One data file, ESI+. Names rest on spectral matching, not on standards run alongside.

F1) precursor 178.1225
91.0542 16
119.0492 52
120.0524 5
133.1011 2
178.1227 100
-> Composition C11H16NO+; not identified further. It comes off at 4.7 min.
Assigned peaks: 178.1227 precursor | 133.1011 C10H13+ | 119.0492 C8H7O+ | 91.0542 C7H7+

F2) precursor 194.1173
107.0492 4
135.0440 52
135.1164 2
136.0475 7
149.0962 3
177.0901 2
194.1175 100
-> Composition C11H16NO2+; not identified further. It comes off at 4.6 min.
Assigned peaks: 194.1175 precursor | 177.0901 C11H13O2+ | 149.0962 C10H13O+ | 135.1164 C10H15+ | 135.0440 C8H7O2+ | 107.0492 C7H7O+

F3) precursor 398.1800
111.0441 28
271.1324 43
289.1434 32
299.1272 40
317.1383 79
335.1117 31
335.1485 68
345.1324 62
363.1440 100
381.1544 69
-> C19H28NO8+; most likely C19H24O8 as [M+NH4]+. No structure assigned. It comes off at 4.8 min.
Assigned peaks: 381.1544 C19H25O8+ | 363.1440 C19H23O7+ | 345.1324 C19H21O6+ | 335.1485 C18H23O6+ | 335.1117 C17H19O7+ | 317.1383 C18H21O5+ | 299.1272 C18H19O4+ | 289.1434 C17H21O4+ | 271.1324 C17H19O3+ | 111.0441 C6H7O2+

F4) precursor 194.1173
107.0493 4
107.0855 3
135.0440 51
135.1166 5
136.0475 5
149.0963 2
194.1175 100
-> Composition C11H16NO2+; not identified further. It comes off at 4.8 min.
Assigned peaks: 194.1175 precursor | 149.0963 C10H13O+ | 135.1166 C10H15+ | 135.0440 C8H7O2+ | 107.0855 C8H11+ | 107.0493 C7H7O+

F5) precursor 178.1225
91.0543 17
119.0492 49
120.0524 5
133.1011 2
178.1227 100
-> Composition C11H16NO+; not identified further. It comes off at 4.8 min.
Assigned peaks: 178.1227 precursor | 133.1011 C10H13+ | 119.0492 C8H7O+ | 91.0543 C7H7+

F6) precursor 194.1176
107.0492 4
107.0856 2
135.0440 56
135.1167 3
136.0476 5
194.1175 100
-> Composition C11H16NO2+; not identified further. It comes off at 4.7 min.
Assigned peaks: 194.1175 precursor | 135.1167 C10H15+ | 135.0440 C8H7O2+ | 107.0856 C8H11+ | 107.0492 C7H7O+

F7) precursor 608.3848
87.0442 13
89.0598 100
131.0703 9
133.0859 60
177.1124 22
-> Tentative: HO-PEG13-OH (C26H54O14, [M+NH4]+), C(COCCOCCOCCO)OCCOCCOCCOCCOCCOCCOCCOCCOCCO, or a close isomer. It comes off at 4.6 min.
Assigned peaks: 177.1124 C8H17O4+ | 133.0859 C6H13O3+ | 89.0598 C4H9O2+ | 87.0442 C4H7O2+

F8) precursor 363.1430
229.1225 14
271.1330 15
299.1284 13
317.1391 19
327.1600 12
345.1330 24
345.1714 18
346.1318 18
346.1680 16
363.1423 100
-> C19H23O7+; most likely C19H22O7 as [M+H]+. No structure assigned. It comes off at 4.7 min.
Assigned peaks: 363.1423 precursor | 345.1330 C19H21O6+ | 317.1391 C18H21O5+ | 299.1284 C18H19O4+ | 271.1330 C17H19O3+ | 229.1225 C15H17O2+

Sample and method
Source given for the study: environmental samples
MS platform: Q Exactive
Preparation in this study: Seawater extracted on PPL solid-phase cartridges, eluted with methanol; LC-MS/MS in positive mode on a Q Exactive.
Material: seawater dissolved organic matter
Method: positive mode
Extract: PPL solid-phase extraction
Project: Marine DOM Hawaii K-Bay Survey
